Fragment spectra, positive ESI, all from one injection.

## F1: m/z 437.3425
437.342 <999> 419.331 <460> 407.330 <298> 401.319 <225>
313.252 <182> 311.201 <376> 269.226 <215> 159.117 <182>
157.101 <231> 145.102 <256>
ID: Composition C30H45O2+; not identified further. tR 17.8 min.
Assigned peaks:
145.102: C11H13+
157.101: C12H13+
159.117: C12H15+
269.226: C20H29+
311.201: C21H27O2+
313.252: C22H33O+
401.319: C30H41+ (2 H2O lost)
407.330: C29H43O+ (CH2O lost)
419.331: C30H43O+ (H2O lost)
437.342: C30H45O2+ precursor

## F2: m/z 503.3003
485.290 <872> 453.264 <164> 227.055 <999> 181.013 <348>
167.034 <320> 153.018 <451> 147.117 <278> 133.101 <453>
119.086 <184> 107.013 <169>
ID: Composition C29H43O7+; not identified further. tR 17.2 min.
Assigned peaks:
119.086: C9H11+
133.101: C10H13+
147.117: C11H15+
153.018: C7H5O4+
167.034: C8H7O4+
181.013: C8H5O5+
227.055: C10H11O6+
453.264: C28H37O5+ (CH6O2 lost)
485.290: C29H41O6+ (H2O lost)

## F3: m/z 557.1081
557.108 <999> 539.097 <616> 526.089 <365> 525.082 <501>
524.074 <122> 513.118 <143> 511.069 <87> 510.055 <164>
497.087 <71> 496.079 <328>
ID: Composition C30H21O11+; not identified further. tR 16.6 min.
Assigned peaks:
496.079: C28H16O9+•
497.087: C28H17O9+ (C2H4O2 lost)
511.069: C28H15O10+ (C2H6O lost)
513.118: C29H21O9+ (CO2 lost)
524.074: C29H16O10+•
525.082: C29H17O10+ (CH4O lost)
526.089: C29H18O10+•
539.097: C30H19O10+ (H2O lost)
557.108: C30H21O11+ precursor

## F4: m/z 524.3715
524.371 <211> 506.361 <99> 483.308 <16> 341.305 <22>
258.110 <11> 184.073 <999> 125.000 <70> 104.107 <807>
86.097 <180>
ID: [M+H]+ of LPC 18:0, C26H54NO7P (rule-based lipid annotation). The spectrum gives chain length, not branching or attachment site. tR 17.6 min.
Assigned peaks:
86.097: C5H12N+
104.107: C5H14NO+
125.000: C2H6O4P+
184.073: C5H15NO4P+
506.361: C26H53NO6P+ (H2O lost)
524.371: C26H55NO7P+ precursor

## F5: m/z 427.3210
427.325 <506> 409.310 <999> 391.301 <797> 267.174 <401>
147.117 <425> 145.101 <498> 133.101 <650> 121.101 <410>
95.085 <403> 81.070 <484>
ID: No annotation. tR 17.6 min.

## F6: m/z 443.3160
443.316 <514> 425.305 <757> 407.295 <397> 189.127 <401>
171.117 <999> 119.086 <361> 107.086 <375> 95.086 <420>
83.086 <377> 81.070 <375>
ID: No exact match. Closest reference: Bufalin, CC12CCC(O)CC1CCC1C2CCC2(C)C(c3ccc(=O)oc3)CCC12O ([M+H]+ 387.2530), shifted by +56.0626 (+C4H8). Likely C28H42O4, observed as [M+H]+. Treat the relationship as a lead only. tR 17.8 min.
Assigned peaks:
81.070: C6H9+
83.086: C6H11+
95.086: C7H11+
107.086: C8H11+
119.086: C9H11+
171.117: C13H15+
189.127: C13H17O+
407.295: C28H39O2+ (2 H2O lost)
425.305: C28H41O3+ (H2O lost)
443.316: C28H43O4+ precursor

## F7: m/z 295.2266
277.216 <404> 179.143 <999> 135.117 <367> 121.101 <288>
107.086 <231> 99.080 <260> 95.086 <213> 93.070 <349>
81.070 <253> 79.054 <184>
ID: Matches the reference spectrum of FA 18:3;O: C18H30O3, ion [M+H]+. Compound class: fatty acid. tR 17.0 min.
Assigned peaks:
79.054: C6H7+
81.070: C6H9+
93.070: C7H9+
95.086: C7H11+
99.080: C6H11O+
107.086: C8H11+
121.101: C9H13+
135.117: C10H15+
179.143: C12H19O+
277.216: C18H29O2+ (H2O lost)

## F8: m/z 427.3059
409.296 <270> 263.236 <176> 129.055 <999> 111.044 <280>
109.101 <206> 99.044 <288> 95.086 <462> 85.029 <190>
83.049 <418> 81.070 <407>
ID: Likely formula C24H42O6 ([M+H]+, ion C24H43O6+). Class: Fatty Acyls. tR 16.9 min.
Assigned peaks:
81.070: C6H9+
83.049: C5H7O+
85.029: C4H5O2+
95.086: C7H11+
99.044: C5H7O2+
109.101: C8H13+
111.044: C6H7O2+
129.055: C6H9O3+
263.236: C18H31O+
409.296: C24H41O5+ (H2O lost)
Possible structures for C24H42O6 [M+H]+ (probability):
CCCCCC=CCC=CCCCCCCCC(=O)OCC(O)C1OCC(O)C1O 20%
CCCCCC=CCC=CCCCCCCCC(=O)OC(CO)C1OCC(O)C1O 4%
CCCCCCC(O)CC=CCCCCCCCC(=O)OC1COC2C(O)COC12 4%
other 72%

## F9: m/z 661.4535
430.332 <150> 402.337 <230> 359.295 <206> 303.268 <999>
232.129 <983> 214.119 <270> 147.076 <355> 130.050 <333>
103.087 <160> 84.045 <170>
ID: Likely formula C36H60N4O7 ([M+H]+, ion C36H61N4O7+). Class: Peptidomimetics. tR 17.5 min.
Assigned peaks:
84.045: C4H6NO+
103.087: C4H11N2O+
130.050: C5H8NO3+
147.076: C5H11N2O3+
214.119: C9H16N3O3+
232.129: C9H18N3O4+
303.268: C21H35O+
359.295: C24H39O2+
402.337: C26H44NO2+
430.332: C27H44NO3+
Possible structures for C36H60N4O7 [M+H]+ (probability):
CCCCCCC(C)CCC=C(C)C=CC(=O)C(C)CCC1OC(=O)C(CCC(N)=O)NC(=O)C(C)CNC(=O)C(C)NC(=O)C1C (in silico) 13%
C=C1NC(=O)C(C)C(CCC(C)C(=O)C=CC(C)CCC(C)CCCCCCC)OC(=O)C(CCC(N)=O)NC(=O)C(C)CNC1=O (in silico) 3%
other 84%

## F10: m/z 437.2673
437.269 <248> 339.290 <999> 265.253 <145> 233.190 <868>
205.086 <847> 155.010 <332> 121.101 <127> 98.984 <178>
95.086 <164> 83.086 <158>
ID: C21H41O7P, [M+H]+: LPA 18:1 or an isomer (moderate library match). The chain is known only by its carbons and double bonds. Belongs to lysophosphatidic acid. tR 17.3 min.
Assigned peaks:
83.086: C6H11+
95.086: C7H11+
98.984: H4O4P+
121.101: C9H13+
155.010: C3H8O5P+
205.086: C12H13O3+
233.190: C16H25O+
265.253: C18H33O+
339.290: C21H39O3+ (H3PO4 lost)
437.269: C21H42O7P+ precursor

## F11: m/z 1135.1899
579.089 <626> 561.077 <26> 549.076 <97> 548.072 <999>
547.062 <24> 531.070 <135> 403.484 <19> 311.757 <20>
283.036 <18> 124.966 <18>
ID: Not annotated. tR 16.6 min.

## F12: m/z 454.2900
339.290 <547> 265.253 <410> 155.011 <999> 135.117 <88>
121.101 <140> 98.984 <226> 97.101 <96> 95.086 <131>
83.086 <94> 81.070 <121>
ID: Likely formula C21H41O7P ([M+NH4]+, ion C21H45NO7P+). Class: Glycerophospholipids. tR 17.5 min.
Assigned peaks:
81.070: C6H9+
83.086: C6H11+
95.086: C7H11+
97.101: C7H13+
98.984: H4O4P+
121.101: C9H13+
135.117: C10H15+
155.011: C3H8O5P+
265.253: C18H33O+

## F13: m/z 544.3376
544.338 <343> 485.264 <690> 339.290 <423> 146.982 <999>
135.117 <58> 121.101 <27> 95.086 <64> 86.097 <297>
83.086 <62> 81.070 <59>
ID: Likely formula C26H52NO7P ([M+Na]+, ion C26H52NNaO7P+). Class: Glycerophospholipids. tR 16.7 min.
Assigned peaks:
81.070: C6H9+
83.086: C6H11+
86.097: C5H12N+
95.086: C7H11+
135.117: C10H15+
146.982: C2H5NaO4P+
339.290: C21H39O3+
485.264: C23H43NaO7P+ (C3H9N lost)
544.338: C26H52NNaO7P+ precursor

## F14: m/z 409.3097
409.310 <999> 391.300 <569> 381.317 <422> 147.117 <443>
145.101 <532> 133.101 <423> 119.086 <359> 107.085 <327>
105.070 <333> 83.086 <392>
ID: Composition C28H41O2+; not identified further. tR 17.5 min.
Assigned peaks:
83.086: C6H11+
105.070: C8H9+
107.085: C8H11+
119.086: C9H11+
133.101: C10H13+
145.101: C11H13+
147.117: C11H15+
381.317: C27H41O+ (CO lost)
391.300: C28H39O+ (H2O lost)
409.310: C28H41O2+ precursor

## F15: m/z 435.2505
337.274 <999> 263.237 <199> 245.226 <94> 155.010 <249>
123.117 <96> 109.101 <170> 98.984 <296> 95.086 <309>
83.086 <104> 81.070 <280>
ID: Likely formula C21H39O7P ([M+H]+, ion C21H40O7P+). Class: Glycerophospholipids. tR 16.6 min.
Assigned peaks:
81.070: C6H9+
83.086: C6H11+
95.086: C7H11+
98.984: H4O4P+
109.101: C8H13+
123.117: C9H15+
155.010: C3H8O5P+
245.226: C18H29+
263.237: C18H31O+
337.274: C21H37O3+ (H3PO4 lost)

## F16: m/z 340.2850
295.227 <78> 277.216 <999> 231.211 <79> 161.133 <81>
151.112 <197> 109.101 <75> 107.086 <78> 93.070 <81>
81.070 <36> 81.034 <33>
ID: Likely formula C20H34O3 ([M+NH4]+, ion C20H38NO3+). tR 17.0 min.
Assigned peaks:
93.070: C7H9+
107.086: C8H11+
109.101: C8H13+
151.112: C10H15O+
161.133: C12H17+
231.211: C17H27+
277.216: C18H29O2+ (C2H9NO lost)
295.227: C18H31O3+ (C2H7N lost)

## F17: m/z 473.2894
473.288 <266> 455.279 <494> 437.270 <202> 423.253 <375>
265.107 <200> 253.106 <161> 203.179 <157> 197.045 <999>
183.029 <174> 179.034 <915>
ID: Composition C28H41O6+; not identified further. tR 17.6 min.
Assigned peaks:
179.034: C9H7O4+
183.029: C8H7O5+
197.045: C9H9O5+
203.179: C15H23+
253.106: C13H17O5+
265.107: C14H17O5+
423.253: C27H35O4+ (CH6O2 lost)
437.270: C28H37O4+ (2 H2O lost)
455.279: C28H39O5+ (H2O lost)
473.288: C28H41O6+ precursor

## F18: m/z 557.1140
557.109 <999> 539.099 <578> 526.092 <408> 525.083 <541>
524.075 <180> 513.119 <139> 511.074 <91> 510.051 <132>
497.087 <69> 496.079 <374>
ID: Not annotated. tR 17.8 min.

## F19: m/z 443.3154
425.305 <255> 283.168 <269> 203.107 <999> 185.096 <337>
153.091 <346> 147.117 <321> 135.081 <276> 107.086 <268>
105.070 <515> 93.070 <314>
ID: The ion is best explained as C28H43O4+. tR 17.0 min.
Assigned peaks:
93.070: C7H9+
105.070: C8H9+
107.086: C8H11+
135.081: C9H11O+
147.117: C11H15+
153.091: C9H13O2+
185.096: C13H13O+
203.107: C13H15O2+
283.168: C19H23O2+
425.305: C28H41O3+ (H2O lost)

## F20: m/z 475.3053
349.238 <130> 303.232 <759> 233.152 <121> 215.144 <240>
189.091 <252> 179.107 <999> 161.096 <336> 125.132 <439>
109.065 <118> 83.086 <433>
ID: Composition C28H43O6+; not identified further. Class: Prenol lipids. tR 16.6 min.
Assigned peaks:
83.086: C6H11+
109.065: C7H9O+
125.132: C9H17+
161.096: C11H13O+
179.107: C11H15O2+
189.091: C12H13O2+
215.144: C15H19O+
303.232: C20H31O2+
349.238: C21H33O4+

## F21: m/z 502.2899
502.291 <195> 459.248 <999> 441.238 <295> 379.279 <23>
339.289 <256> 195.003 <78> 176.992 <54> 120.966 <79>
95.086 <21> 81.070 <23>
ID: Lipid LPE 18:1 (C23H46NO7P, [M+Na]+), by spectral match. The chain is known only by its carbons and double bonds. Belongs to lysophosphatidylethanolamine. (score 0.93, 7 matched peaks). tR 16.6 min.
Assigned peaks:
176.992: C3H7NaO5P+
195.003: C3H9NaO6P+
339.289: C21H39O3+
441.238: C21H39NaO6P+ (C2H7NO lost)
459.248: C21H41NaO7P+ (C2H5N lost)
502.291: C23H46NNaO7P+ precursor

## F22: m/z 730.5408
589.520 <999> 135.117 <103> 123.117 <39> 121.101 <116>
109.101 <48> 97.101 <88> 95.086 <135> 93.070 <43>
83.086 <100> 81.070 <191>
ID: [M+H]+ of PE 35:2, C40H76NO8P (rule-based lipid annotation). tR 17.7 min.
Assigned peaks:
81.070: C6H9+
83.086: C6H11+
93.070: C7H9+
95.086: C7H11+
97.101: C7H13+
109.101: C8H13+
121.101: C9H13+
135.117: C10H15+
589.520: C38H69O4+

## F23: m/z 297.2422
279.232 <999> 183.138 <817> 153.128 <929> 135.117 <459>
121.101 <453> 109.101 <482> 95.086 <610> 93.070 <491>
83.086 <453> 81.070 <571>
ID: Composition C18H33O3+; not identified further. tR 17.5 min.
Assigned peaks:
81.070: C6H9+
83.086: C6H11+
93.070: C7H9+
95.086: C7H11+
109.101: C8H13+
121.101: C9H13+
135.117: C10H15+
153.128: C10H17O+
183.138: C11H19O2+
279.232: C18H31O2+ (H2O lost)

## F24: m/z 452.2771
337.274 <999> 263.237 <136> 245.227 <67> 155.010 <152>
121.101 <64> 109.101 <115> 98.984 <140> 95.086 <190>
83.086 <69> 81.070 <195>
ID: Composition C21H43NO7P+; not identified further. Class: Glycerophospholipids. tR 16.6 min.
Assigned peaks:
81.070: C6H9+
83.086: C6H11+
95.086: C7H11+
98.984: H4O4P+
109.101: C8H13+
121.101: C9H13+
155.010: C3H8O5P+
245.227: C18H29+
263.237: C18H31O+

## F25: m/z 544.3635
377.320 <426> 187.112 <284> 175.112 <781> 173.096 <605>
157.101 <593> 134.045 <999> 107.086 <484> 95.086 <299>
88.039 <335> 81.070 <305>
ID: Likely formula C32H49NO6 ([M+H]+, ion C32H50NO6+). tR 17.3 min.
Assigned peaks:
81.070: C6H9+
88.039: C3H6NO2+
95.086: C7H11+
107.086: C8H11+
134.045: C4H8NO4+
157.101: C12H13+
173.096: C12H13O+
175.112: C12H15O+
187.112: C13H15O+
377.320: C28H41+

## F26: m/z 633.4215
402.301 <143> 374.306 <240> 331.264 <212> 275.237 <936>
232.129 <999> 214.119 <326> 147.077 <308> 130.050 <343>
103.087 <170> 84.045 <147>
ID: Likely formula C34H56N4O7 ([M+H]+, ion C34H57N4O7+). Class: Peptidomimetics. tR 16.5 min.
Assigned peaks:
84.045: C4H6NO+
103.087: C4H11N2O+
130.050: C5H8NO3+
147.077: C5H11N2O3+
214.119: C9H16N3O3+
232.129: C9H18N3O4+
275.237: C19H31O+
331.264: C22H35O2+
374.306: C24H40NO2+
402.301: C25H40NO3+

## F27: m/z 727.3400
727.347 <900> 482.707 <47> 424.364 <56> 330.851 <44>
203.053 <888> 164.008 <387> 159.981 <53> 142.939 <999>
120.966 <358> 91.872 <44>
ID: No confident match or formula. tR 17.1 min.

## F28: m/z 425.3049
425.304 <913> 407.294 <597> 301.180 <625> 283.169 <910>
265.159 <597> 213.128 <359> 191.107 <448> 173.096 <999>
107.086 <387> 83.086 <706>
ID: The ion is best explained as C28H41O3+. tR 17.8 min.
Assigned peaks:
83.086: C6H11+
107.086: C8H11+
173.096: C12H13O+
191.107: C12H15O2+
213.128: C15H17O+
265.159: C19H21O+
283.169: C19H23O2+
301.180: C19H25O3+
407.294: C28H39O2+ (H2O lost)
425.304: C28H41O3+ precursor

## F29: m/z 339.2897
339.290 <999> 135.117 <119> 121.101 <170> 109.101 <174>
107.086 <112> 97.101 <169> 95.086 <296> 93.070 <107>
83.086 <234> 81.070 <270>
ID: Composition C21H39O3+; not identified further. Class: Glycerolipids. Possibly formed in the source. tR 17.3 min.
Assigned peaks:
81.070: C6H9+
83.086: C6H11+
93.070: C7H9+
95.086: C7H11+
97.101: C7H13+
107.086: C8H11+
109.101: C8H13+
121.101: C9H13+
135.117: C10H15+
339.290: C21H39O3+ precursor

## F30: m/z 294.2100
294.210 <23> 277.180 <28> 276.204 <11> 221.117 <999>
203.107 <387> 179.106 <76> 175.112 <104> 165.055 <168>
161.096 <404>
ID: Unknown. tR 16.7 min.

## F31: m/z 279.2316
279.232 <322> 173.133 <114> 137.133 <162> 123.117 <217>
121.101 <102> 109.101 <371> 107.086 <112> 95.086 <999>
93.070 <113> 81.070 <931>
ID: Lipid FA 18:3 (C18H30O2, [M+H]+), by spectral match. The chain is known only by its carbons and double bonds. Compound class: fatty acid. tR 16.6 min.
Assigned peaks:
81.070: C6H9+
93.070: C7H9+
95.086: C7H11+
107.086: C8H11+
109.101: C8H13+
121.101: C9H13+
123.117: C9H15+
137.133: C10H17+
279.232: C18H31O2+ precursor

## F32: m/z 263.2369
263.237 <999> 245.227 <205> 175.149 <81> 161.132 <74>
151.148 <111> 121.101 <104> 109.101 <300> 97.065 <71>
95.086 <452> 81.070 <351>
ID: Composition C18H31O+; not identified further. Class: Fatty Acyls. tR 16.8 min.
Assigned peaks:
81.070: C6H9+
95.086: C7H11+
97.065: C6H9O+
109.101: C8H13+
121.101: C9H13+
151.148: C11H19+
161.132: C12H17+
175.149: C13H19+ (C5H12O lost)
245.227: C18H29+ (H2O lost)
263.237: C18H31O+ precursor

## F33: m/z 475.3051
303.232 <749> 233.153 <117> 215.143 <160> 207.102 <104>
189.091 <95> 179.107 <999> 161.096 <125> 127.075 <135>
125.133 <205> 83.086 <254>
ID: Composition C28H43O6+; not identified further. Class: Prenol lipids. tR 17.2 min.
Assigned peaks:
83.086: C6H11+
125.133: C9H17+
127.075: C7H11O2+
161.096: C11H13O+
179.107: C11H15O2+
189.091: C12H13O2+
207.102: C12H15O3+
215.143: C15H19O+
233.153: C15H21O2+
303.232: C20H31O2+

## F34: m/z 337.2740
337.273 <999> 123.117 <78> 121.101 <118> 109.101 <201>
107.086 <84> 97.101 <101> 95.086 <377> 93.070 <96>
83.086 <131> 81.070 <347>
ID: Composition C21H37O3+; not identified further. tR 16.8 min.
Assigned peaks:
81.070: C6H9+
83.086: C6H11+
93.070: C7H9+
95.086: C7H11+
97.101: C7H13+
107.086: C8H11+
109.101: C8H13+
121.101: C9H13+
123.117: C9H15+
337.273: C21H37O3+ precursor

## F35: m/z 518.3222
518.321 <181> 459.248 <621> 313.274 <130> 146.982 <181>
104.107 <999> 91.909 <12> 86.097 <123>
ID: [M+Na]+ of LPC 16:0, C24H50NO7P; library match, given at the level the spectrum supports. (lysophosphatidylcholine). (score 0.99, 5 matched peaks). tR 16.5 min.
Assigned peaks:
86.097: C5H12N+
104.107: C5H14NO+
146.982: C2H5NaO4P+
313.274: C19H37O3+
459.248: C21H41NaO7P+ (C3H9N lost)
518.321: C24H50NNaO7P+ precursor

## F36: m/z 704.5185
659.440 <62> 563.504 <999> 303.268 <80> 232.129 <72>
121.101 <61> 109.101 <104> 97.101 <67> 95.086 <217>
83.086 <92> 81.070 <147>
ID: Composition C38H75NO8P+; not identified further. Class: Glycerophospholipids. tR 17.4 min.
Assigned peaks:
81.070: C6H9+
83.086: C6H11+
95.086: C7H11+
97.101: C7H13+
109.101: C8H13+
121.101: C9H13+
303.268: C21H35O+
563.504: C36H67O4+

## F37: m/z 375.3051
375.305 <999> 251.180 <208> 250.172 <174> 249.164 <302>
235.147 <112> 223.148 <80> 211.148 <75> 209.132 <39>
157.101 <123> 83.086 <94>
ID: Composition C28H39+; not identified further. tR 17.4 min.
Assigned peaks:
83.086: C6H11+
157.101: C12H13+
209.132: C16H17+
211.148: C16H19+
223.148: C17H19+
235.147: C18H19+
249.164: C19H21+
250.172: C19H22+•
251.180: C19H23+
375.305: C28H39+ precursor

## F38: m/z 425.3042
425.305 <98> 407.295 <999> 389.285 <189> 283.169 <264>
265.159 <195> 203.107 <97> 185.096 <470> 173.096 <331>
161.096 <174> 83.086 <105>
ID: Precursor ion composition C28H41O3+; no structure assigned. tR 17.1 min.
Assigned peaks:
83.086: C6H11+
161.096: C11H13O+
173.096: C12H13O+
185.096: C13H13O+
203.107: C13H15O2+
265.159: C19H21O+
283.169: C19H23O2+
389.285: C28H37O+ (2 H2O lost)
407.295: C28H39O2+ (H2O lost)
425.305: C28H41O3+ precursor

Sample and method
Organism: Fusarium culmorum
Mass spectrometer: Q-Exactive
Preparation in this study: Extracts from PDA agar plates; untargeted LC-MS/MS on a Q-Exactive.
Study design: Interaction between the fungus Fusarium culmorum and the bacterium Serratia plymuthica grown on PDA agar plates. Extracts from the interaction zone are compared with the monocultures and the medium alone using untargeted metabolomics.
Medium: PDA agar
Treatment: monoculture
Data set: Fusarium - Serratia Interaction
Tags: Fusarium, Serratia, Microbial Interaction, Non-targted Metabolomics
